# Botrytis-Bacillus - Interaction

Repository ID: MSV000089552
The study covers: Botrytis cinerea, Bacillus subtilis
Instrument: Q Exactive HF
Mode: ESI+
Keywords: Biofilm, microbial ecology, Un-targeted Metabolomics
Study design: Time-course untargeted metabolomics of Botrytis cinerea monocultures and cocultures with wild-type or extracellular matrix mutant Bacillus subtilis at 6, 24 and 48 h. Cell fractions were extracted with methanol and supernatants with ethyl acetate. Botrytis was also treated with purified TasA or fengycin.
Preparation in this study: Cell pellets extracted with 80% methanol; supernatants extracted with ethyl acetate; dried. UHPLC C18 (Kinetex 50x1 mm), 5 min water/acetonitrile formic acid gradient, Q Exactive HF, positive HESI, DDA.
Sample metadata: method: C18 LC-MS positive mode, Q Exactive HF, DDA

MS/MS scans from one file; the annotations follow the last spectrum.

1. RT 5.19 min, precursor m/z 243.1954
1. 198.122   7.2
2. 169.158   20.9 "C11H21O+"
3. 151.148   100.0 "C11H19+"
4. 123.116   7.8 "C9H15+"
5. 109.101   38.7 "C8H13+"
6. 99.081   84.6 "C6H11O+"
7. 97.101   8.5 "C7H13+"
8. 95.086   60.9 "C7H11+"
9. 92.876   6.1
10. 81.070   22.0 "C6H9+"
11. 71.086   9.7 "C5H11+"
12. 69.070   9.9 "C5H9+"
13. 65.060   5.7
14. 57.071   9.6 "C4H9+"
2. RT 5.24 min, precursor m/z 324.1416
1. 324.141   8.3 "C14H23NNaO6+ precursor"
2. 279.120   5.8
3. 277.141   51.3
4. 155.031   100.0 "C5H8NaO4+"
5. 133.050   5.3 "C5H9O4+"
6. 123.117   80.6 "C9H15+"
7. 115.039   19.8 "C5H7O3+"
8. 110.034   2.1
9. 95.086   4.4 "C7H11+"
10. 81.070   34.2 "C6H9+"
11. 67.055   4.5 "C5H7+"
12. 57.071   3.6
3. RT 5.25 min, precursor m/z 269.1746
1. 269.176   2.9 "C15H25O4+ precursor"
2. 237.149   3.1
3. 195.138   100.0 "C12H19O2+"
4. 193.159   8.9 "C13H21O+"
5. 191.143   9.1 "C13H19O+"
6. 177.127   2.8
7. 175.148   4.4 "C13H19+"
8. 167.143   14.3 "C11H19O+"
9. 153.091   3.8
10. 151.148   20.6 "C11H19+"
11. 149.133   19.8 "C11H17+"
12. 139.075   17.5 "C8H11O2+"
13. 137.096   11.8 "C9H13O+"
14. 135.117   2.6
15. 135.081   16.0 "C9H11O+"
16. 125.096   7.3 "C8H13O+"
17. 123.117   2.9
18. 123.081   2.6
19. 111.081   5.8 "C7H11O+"
20. 109.101   30.2 "C8H13+"
21. 107.086   5.9 "C8H11+"
22. 95.086   8.3 "C7H11+"
23. 83.086   4.2 "C6H11+"
24. 73.065   10.2 "C4H9O+"
25. 57.071   16.7 "C4H9+"
4. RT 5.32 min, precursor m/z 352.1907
1. 352.191   23.1 "C22H26NO3+ precursor"
2. 337.166   3.9
3. 334.181   21.0 "C22H24NO2+"
4. 322.143   15.8
5. 310.144   100.0 "C19H20NO3+"
6. 292.131   2.4
7. 250.122   2.2
8. 231.162   17.1 "C15H21NO+•"
9. 216.138   45.6 "C14H18NO+"
10. 159.117   2.0
11. 132.044   4.6 "C8H6NO+"
5. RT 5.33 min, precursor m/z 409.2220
1. 402.315   3.6
2. 209.117   18.6 "C12H17O3+"
3. 191.107   3.9
4. 163.112   16.9 "C11H15O+"
5. 162.153   3.7
6. 135.080   9.2 "C9H11O+"
7. 123.081   100.0 "C8H11O+"
8. 121.101   17.7 "C9H13+"
9. 113.060   10.9 "C6H9O2+"
10. 111.044   4.3 "C6H7O2+"
11. 95.086   63.6 "C7H11+"
12. 95.050   4.4 "C6H7O+"
13. 93.070   6.8 "C7H9+"
14. 81.070   8.5 "C6H9+"
15. 81.034   52.2 "C5H5O+"
16. 67.055   6.5 "C5H7+"
17. 53.039   7.6 "C4H5+"
6. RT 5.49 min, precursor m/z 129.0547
1. 111.045   3.0
2. 101.060   26.6 "C5H9O2+"
3. 84.045   4.4
4. 83.050   33.2 "C5H7O+"
5. 73.065   3.2
6. 59.050   23.8 "C3H7O+"
7. 55.935   7.5
8. 55.055   100.0 "C4H7+"
7. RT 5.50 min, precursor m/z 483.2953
1. 227.127   6.0
2. 218.223   19.7
3. 218.196   9.7
4. 209.117   100.0 "C12H17O3+"
5. 191.107   19.1 "C12H15O2+"
6. 179.142   6.2 "C12H19O+"
7. 169.086   8.3 "C9H13O3+"
8. 167.107   9.1 "C10H15O2+"
9. 163.112   65.3 "C11H15O+"
10. 161.133   15.8 "C12H17+"
11. 153.090   14.6 "C9H13O2+"
12. 149.096   12.8 "C10H13O+"
13. 145.101   11.1 "C11H13+"
14. 137.133   9.5 "C10H17+"
15. 136.088   5.9
16. 135.117   8.9 "C10H15+"
17. 135.081   37.6 "C9H11O+"
18. 133.102   6.1 "C10H13+"
19. 125.096   8.9 "C8H13O+"
20. 123.081   21.0 "C8H11O+"
21. 121.101   64.8 "C9H13+"
22. 119.086   10.5 "C9H11+"
23. 113.060   52.3 "C6H9O2+"
24. 111.080   7.1 "C7H11O+"
25. 111.044   28.6 "C6H7O2+"
26. 109.065   6.8 "C7H9O+"
27. 107.086   15.6 "C8H11+"
28. 97.102   6.3 "C7H13+"
29. 97.065   19.1 "C6H9O+"
30. 95.086   23.2 "C7H11+"
31. 93.070   13.4 "C7H9+"
32. 83.086   10.5 "C6H11+"
33. 81.070   18.1 "C6H9+"
34. 69.070   22.8 "C5H9+"
35. 67.055   8.8 "C5H7+"
36. 55.055   8.9 "C4H7+"
8. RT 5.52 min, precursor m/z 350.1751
1. 350.175   15.4 "C22H24NO3+ precursor"
2. 332.164   67.8 "C22H22NO2+"
3. 317.141   3.7
4. 304.169   12.8
5. 286.158   3.6
6. 276.138   2.6
7. 262.159   12.6 "C19H20N+"
8. 185.133   100.0 "C14H17+"
9. 183.117   17.3 "C14H15+"
10. 170.109   3.2
11. 157.101   29.0 "C12H13+"
12. 156.093   2.5
13. 143.085   11.2 "C11H11+"
14. 120.044   2.2
15. 106.065   5.7 "C7H8N+"
9. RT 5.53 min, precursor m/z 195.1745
1. 195.174   40.3 "C13H23O+ precursor"
2. 139.112   100.0 "C9H15O+"
3. 95.049   2.3
4. 83.049   3.4
5. 57.071   40.8 "C4H9+"
10. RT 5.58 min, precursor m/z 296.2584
1. 279.232   50.2 "C18H31O2+"
2. 261.222   12.6 "C18H29O+"
3. 251.237   6.3 "C17H31O+"
4. 243.211   5.6 "C18H27+"
5. 161.133   6.5 "C12H17+"
6. 149.132   10.9 "C11H17+"
7. 147.117   11.8 "C11H15+"
8. 137.133   6.9 "C10H17+"
9. 135.117   15.8 "C10H15+"
10. 133.101   10.3 "C10H13+"
11. 127.112   5.5 "C8H15O+"
12. 125.096   7.9 "C8H13O+"
13. 123.117   23.7 "C9H15+"
14. 121.102   14.1 "C9H13+"
15. 119.086   5.4 "C9H11+"
16. 113.096   17.3 "C7H13O+"
17. 111.081   26.0 "C7H11O+"
18. 109.101   51.6 "C8H13+"
19. 107.086   13.9 "C8H11+"
20. 99.081   17.0 "C6H11O+"
21. 97.102   9.9 "C7H13+"
22. 97.065   8.3 "C6H9O+"
23. 95.086   100.0 "C7H11+"
24. 93.070   16.2 "C7H9+"
25. 85.102   12.0 "C6H13+"
26. 85.065   11.1 "C5H9O+"
27. 83.086   20.9 "C6H11+"
28. 83.050   5.8 "C5H7O+"
29. 81.070   85.1 "C6H9+"
30. 79.055   8.5 "C6H7+"
31. 71.086   18.5 "C5H11+"
32. 69.071   20.2 "C5H9+"
33. 67.055   58.2 "C5H7+"
34. 57.071   12.8 "C4H9+"
35. 55.055   13.8 "C4H7+"
36. 55.019   11.8 "C3H3O+"
11. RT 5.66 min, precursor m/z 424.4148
1. 424.414   89.6 "C27H54NO2+ precursor"
2. 342.329   2.6
3. 334.179   2.5
4. 300.290   74.7 "C18H38NO2+"
5. 283.263   85.7 "C18H35O2+"
6. 203.956   2.1
7. 200.870   2.1
8. 125.132   2.3
9. 86.097   2.3
10. 83.086   14.2 "C6H11+"
11. 71.086   2.7
12. 69.071   79.4 "C5H9+"
13. 62.061   100.0 "C2H8NO+"
14. 57.070   10.4 "C4H9+"
12. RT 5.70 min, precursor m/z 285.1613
1. 229.099   30.4 "C11H18O3P+"
2. 173.036   100.0 "C7H10O3P+"
3. 147.117   5.2 "C11H15+"
4. 95.050   11.6
5. 91.055   2.9
6. 57.071   33.3 "C4H9+"

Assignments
1 (243.1954): Ion formula C14H27O3+; adduct and structure open.
2 (324.1416): Likely formula C14H23NO6 ([M+Na]+, ion C14H23NNaO6+). Likely class: Fatty Acyls.
3 (269.1746): Likely formula C15H24O4 ([M+H]+, ion C15H25O4+).
4 (352.1907): Ion formula C22H26NO3+; adduct and structure open.
5 (409.2220): Ion formula C22H33O7+; adduct and structure open.
Ranked candidates: Botcinin A, CCCCC(O)C=CC(=O)OC1C(C)OC2(C)C(OC(C)=O)C(C)C(=O)OC2C1C as [M+H-H2O]+ 7%; CCCC=CC=CC(=O)OC1C(C)OC2(C)C(OC(C)=O)C(C)C(=O)OC2C1C as [M+H]+ (in silico) 3%; something else 90%
6 (129.0547): Likely formula C6H8O3 ([M+H]+, ion C6H9O3+). Likely class: Lactones.
Ranked candidates for C6H8O3 [M+H]+: Oxepane-2,7-dione, O=C1CCCCC(=O)O1 14%; something else 86%
7 (483.2953): Ion formula C26H43O8+; adduct and structure open.
8 (350.1751): Likely formula C22H23NO3 ([M+H]+, ion C22H24NO3+).
9 (195.1745): Likely formula C13H22O ([M+H]+, ion C13H23O+).
10 (296.2584): Ion formula C18H34NO2+; adduct and structure open.
11 (424.4148): Likely formula C27H53NO2 ([M+H]+, ion C27H54NO2+). Likely class: Fatty Acyls.
Ranked candidates for C27H53NO2 [M+H]+: CCCCCCCCCCCCCCCC(=O)OCCN1C(C)(C)CCCC1(C)C (in silico) 19%; something else 81%
12 (285.1613): Likely formula C15H25O3P ([M+H]+, ion C15H26O3P+). Likely class: Benzene and substituted derivatives.
Ranked candidates for C15H25O3P [M+H]+: (2,4-ditert-butylphenoxy)-methylphosphinic acid, CC(C)(C)c1ccc(OP(C)(=O)O)c(C(C)(C)C)c1 32%; (2,4-ditert-butylphenyl) methyl hydrogen phosphite, COP(O)Oc1ccc(C(C)(C)C)cc1C(C)(C)C 18%; something else 50%
